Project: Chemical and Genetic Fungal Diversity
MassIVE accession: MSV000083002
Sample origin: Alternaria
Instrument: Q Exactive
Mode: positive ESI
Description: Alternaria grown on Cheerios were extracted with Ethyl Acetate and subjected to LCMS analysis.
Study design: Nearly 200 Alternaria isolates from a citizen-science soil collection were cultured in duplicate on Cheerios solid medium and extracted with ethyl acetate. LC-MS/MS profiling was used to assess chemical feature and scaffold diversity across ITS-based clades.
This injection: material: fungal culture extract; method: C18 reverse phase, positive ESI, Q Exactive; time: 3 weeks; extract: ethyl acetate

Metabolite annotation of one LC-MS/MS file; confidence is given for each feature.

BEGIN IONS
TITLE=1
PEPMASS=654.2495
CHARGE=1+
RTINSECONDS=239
180.1016 3
277.0536 1
278.0499 16 C8H7F3N5O3+
279.0518 1
296.0609 1
362.0711 3
363.1444 1
400.0742 2
401.0803 2
415.1336 2
439.1340 8
440.1349 2
442.0850 2
455.1502 1
456.1489 7 C19H21F3N5O5+
457.1444 100
458.1467 17
636.2390 7 C28H33F3N7O7+
637.2404 2
END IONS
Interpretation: Ion C28H35F3N7O8+; neutral C28H34F3N7O8, RDBE 14; structure open.

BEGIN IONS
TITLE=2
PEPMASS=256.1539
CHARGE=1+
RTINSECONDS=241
99.0439 20 C5H7O2+
119.0854 8 C9H11+
133.1010 14 C10H13+
147.1165 5 C11H15+
157.1009 7 C12H13+
161.0958 30 C11H13O+
169.0645 7
175.1115 49 C12H15O+
177.1272 15 C12H17O+
179.1066 8 C11H15O2+
183.0803 5
193.1222 44 C12H17O2+
193.1584 18
197.0595 11
198.0673 7
201.0909 14
203.1064 59 C13H15O2+
211.0752 16
221.1170 100 C13H17O3+
221.1503 15
222.1202 8
225.0542 6
229.0855 29
239.0703 19
239.1274 75 C13H19O4+
239.1623 8
240.1306 6
242.0569 5
END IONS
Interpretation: Ion C13H22NO4+, likely [M+NH4]+ of C13H18O4; structure open. Estimated probability 0.95.
Chance of each structure for C13H18O4 [M+NH4]+: 0.06 CC12CCC(O)(CC=CC3CC(=O)OC3C1)O2; 0.05 CC12CCC(=O)C(CCC(=O)O)C1CCC2=O; 0.89 something else

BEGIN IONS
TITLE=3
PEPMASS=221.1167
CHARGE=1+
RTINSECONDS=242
69.0699 5 C5H9+
81.0698 5 C6H9+
93.0698 7 C7H9+
105.0698 11 C8H9+
107.0854 7 C8H11+
119.0854 23 C9H11+
121.1009 6
133.1010 25 C10H13+
143.0854 13 C11H11+
147.1166 15 C11H15+
157.1010 23 C12H13+
159.1167 5 C12H15+
161.0959 71 C11H13O+
161.1321 16
175.1115 79 C12H15O+
175.1460 4
176.1152 6
177.1271 13 C12H17O+
179.1065 8 C11H15O2+
180.1014 7
185.0961 5 C13H13O+
185.1322 6
193.1221 5 C12H17O2+
193.1585 29
203.1064 45 C13H15O2+
203.1425 10
216.0177 8
221.1167 100 precursor
END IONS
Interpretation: Composition C13H17O3+; not identified further. Estimated probability 1.00. Co-elutes with 2, which gives this ion as a fragment: possibly formed in the source.

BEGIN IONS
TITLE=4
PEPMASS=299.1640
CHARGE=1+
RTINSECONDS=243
109.1011 4 C8H13+
127.1116 4
133.1010 4
139.0753 5 C8H11O2+
150.0547 3
159.1165 9 C12H15+
161.0959 4
167.1065 5 C10H15O2+
173.0957 4
177.0906 3
179.1064 3
187.1478 4 C14H19+
191.1065 3
197.1323 11 C15H17+
201.1634 3
205.1223 4
221.1327 8 C17H17+
225.0908 8 C15H13O2+
235.1481 3
239.1427 100 C17H19O+
240.1462 10
247.1689 22
253.1584 4 C18H21O+
263.1423 15 C19H19O+
265.1794 4
281.1531 73 C19H21O2+
282.1565 9
299.1636 31 precursor
END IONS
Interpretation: Composition C19H23O3+; not identified further. Estimated probability 0.99.

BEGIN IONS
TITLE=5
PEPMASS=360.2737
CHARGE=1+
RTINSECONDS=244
55.0545 3
59.0493 4
69.0699 3
81.0698 4 C6H9+
83.0854 4 C6H11+
87.0439 2
93.0697 3
95.0853 3
100.1119 6 C6H14N+
109.0646 2
109.1011 4 C8H13+
154.1224 11 C9H16NO+
171.1377 24 C10H19O2+
172.1325 13 C9H18NO2+
236.2006 4
254.2111 65 C15H28NO2+
255.2143 6
278.0497 6
284.2217 4
298.0705 12
310.2368 2
319.0762 3
328.2476 32 C18H34NO4+
329.2509 4
342.2631 100 C19H36NO4+
343.1905 3
343.2662 11
360.2735 10 precursor
END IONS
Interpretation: Ion C19H38NO5+, likely [M+H]+ of C19H37NO5; structure open. Estimated probability 0.95.

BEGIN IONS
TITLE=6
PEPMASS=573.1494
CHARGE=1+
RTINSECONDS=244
151.0727 2
235.0598 3
292.0606 2
294.0755 2
338.0650 4
423.1103 1
434.1010 2
438.1343 4 C27H20NO5+
451.1033 4
452.1119 1
464.1140 3
466.1276 26 C28H20NO6+
467.1333 4
479.1001 4
492.1070 3
494.1229 7 C29H20NO7+
495.0870 3
497.1089 2
510.1178 8 C29H20NO8+
511.1232 2
512.1335 8 C29H22NO8+
513.1362 1
526.0696 1
538.1130 15 C30H20NO9+
539.1169 3
541.0996 3
556.1226 100 C30H22NO10+
557.1258 17
END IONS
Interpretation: Ion C30H25N2O10+, likely [M+NH4]+ of C30H21NO10; structure open. Estimated probability 0.96.

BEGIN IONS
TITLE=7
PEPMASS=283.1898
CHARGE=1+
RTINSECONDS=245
81.0698 11 C6H9+
85.0647 9 C5H9O+
93.0698 11 C7H9+
95.0854 12 C7H11+
99.0803 17 C6H11O+
107.0854 13 C8H11+
109.1011 16 C8H13+
119.0853 12 C9H11+
121.1010 12
127.1116 10 C8H15O+
133.1010 20 C10H13+
139.0752 25 C8H11O2+
145.1010 18 C11H13+
147.1166 12 C11H15+
159.1166 68
161.0958 20
167.1064 26 C10H15O2+
177.0901 20
179.1064 23 C11H15O2+
187.1479 41 C14H19+
201.1635 24 C15H21+
205.1220 12 C13H17O2+
219.1740 13 C15H23O+
229.1584 10 C16H21O+
242.0760 13
247.1689 100 C16H23O2+
248.1709 11
260.0871 10
END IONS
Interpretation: Ion C16H27O4+, likely [M+H]+ of C16H26O4; structure open. Estimated probability 0.83.

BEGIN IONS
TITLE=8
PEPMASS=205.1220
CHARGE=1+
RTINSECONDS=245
105.0697 2
107.0854 1
109.1010 3
117.0697 6 C9H9+
119.0854 4
121.1010 2
131.0852 2
144.0932 1
145.0647 3
145.1010 14 C11H13+
147.0438 3
159.1166 100 C12H15+
160.1199 6
161.0957 1
161.1320 1
163.0750 35 C10H11O2+
163.1112 1
164.0790 2
187.1116 2
187.1478 3
188.0340 4
205.1217 9 precursor
END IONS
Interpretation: Composition C13H17O2+; not identified further. Estimated probability 1.00.

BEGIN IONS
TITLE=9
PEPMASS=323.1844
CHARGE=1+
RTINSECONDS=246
69.0335 11 C4H5O+
79.0541 13 C6H7+
81.0698 27 C6H9+
93.0698 18 C7H9+
95.0490 28 C6H7O+
95.0854 11 C7H11+
105.0698 8 C8H9+
107.0490 27 C7H7O+
107.0854 11 C8H11+
109.0647 75 C7H9O+
113.0595 10 C6H9O2+
127.0752 28 C7H11O2+
131.0854 16 C10H11+
133.1010 12 C10H13+
135.0803 24 C9H11O+
137.0596 100 C8H9O2+
147.0801 9 C10H11O+
149.0959 16 C10H13O+
153.0908 8 C9H13O2+
165.0906 9 C10H13O2+
177.0907 17 C11H13O2+
195.1012 9 C11H15O3+
235.1323 12 C14H19O3+
269.1531 10 C18H21O2+
272.0801 17
287.1640 18 C18H23O3+
305.1744 24 C18H25O4+
323.1844 73 precursor
END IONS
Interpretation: Composition C18H27O5+; not identified further. Estimated probability 0.99.

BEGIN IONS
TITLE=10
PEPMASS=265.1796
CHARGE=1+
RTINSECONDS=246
93.0697 14 C7H9+
95.0853 9 C7H11+
99.0803 12 C6H11O+
107.0854 16 C8H11+
109.1010 16 C8H13+
119.0853 20 C9H11+
121.1010 18
127.0387 11 C6H7O3+
133.1010 44 C10H13+
139.0752 23 C8H11O2+
145.1010 25 C11H13+
147.1167 9 C11H15+
149.0959 15 C10H13O+
159.1165 100 C12H15+
161.0958 51 C11H13O+
163.0750 12 C10H11O2+
167.1064 40 C10H15O2+
175.1115 17 C12H15O+
177.0907 24 C11H13O2+
177.1635 10 C13H21+
179.1064 55 C11H15O2+
187.1479 45 C14H19+
201.1635 34 C15H21+
205.1219 13 C13H17O2+
219.1740 22 C15H23O+
229.1583 12 C16H21O+
247.1688 95 C16H23O2+
248.1721 8
END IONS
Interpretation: Composition C16H25O3+; not identified further. Estimated probability 1.00.

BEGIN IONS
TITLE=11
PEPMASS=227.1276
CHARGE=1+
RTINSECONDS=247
55.0544 3 C4H7+
67.0543 4 C5H7+
69.0699 4 C5H9+
79.0542 6 C6H7+
81.0698 8 C6H9+
83.0854 7 C6H11+
93.0698 13 C7H9+
95.0491 3 C6H7O+
95.0854 22 C7H11+
99.0439 3
107.0489 5 C7H7O+
107.0854 13 C8H11+
109.1010 3 C8H13+
110.0599 3
119.0854 7 C9H11+
121.0646 3 C8H9O+
121.1010 12
125.0596 4 C7H9O2+
135.1167 46 C10H15+
139.0751 3
145.1010 22 C11H13+
154.0497 6
163.1115 80 C11H15O+
164.1149 4
181.1220 19 C11H17O2+
209.1161 6 C12H17O3+
210.1116 3
227.1272 100 precursor
END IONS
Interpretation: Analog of Dodecanedioic acid (O=C(O)CCCCCCCCCCC(=O)O); mass difference -4.0313, -H4. Ion C12H19O4+, neutral C12H18O4. The formula is firmer than the structure.

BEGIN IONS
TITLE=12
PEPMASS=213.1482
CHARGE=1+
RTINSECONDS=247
55.0544 3
57.0701 11 C4H9+
67.0543 5 C5H7+
69.0699 8 C5H9+
70.0652 3
71.0855 74 C5H11+
79.0541 31 C6H7+
81.0698 10 C6H9+
85.0648 4
93.0698 16 C7H9+
95.0854 4 C7H11+
97.0647 15 C6H9O+
97.1011 3
99.0803 100 C6H11O+
100.0835 3
107.0854 12 C8H11+
121.1010 6
125.0596 5 C7H9O2+
135.1167 7 C10H15+
149.1323 47 C11H17+
150.1357 3
159.1166 6 C12H15+
167.1428 38 C11H19O+
172.0965 24
177.1272 16 C12H17O+
195.1377 84 C12H19O2+
196.1417 5
213.1480 13 precursor
END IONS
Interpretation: Ion C12H21O3+, likely [M+H]+ of C12H20O3; structure open. Estimated probability 0.80.
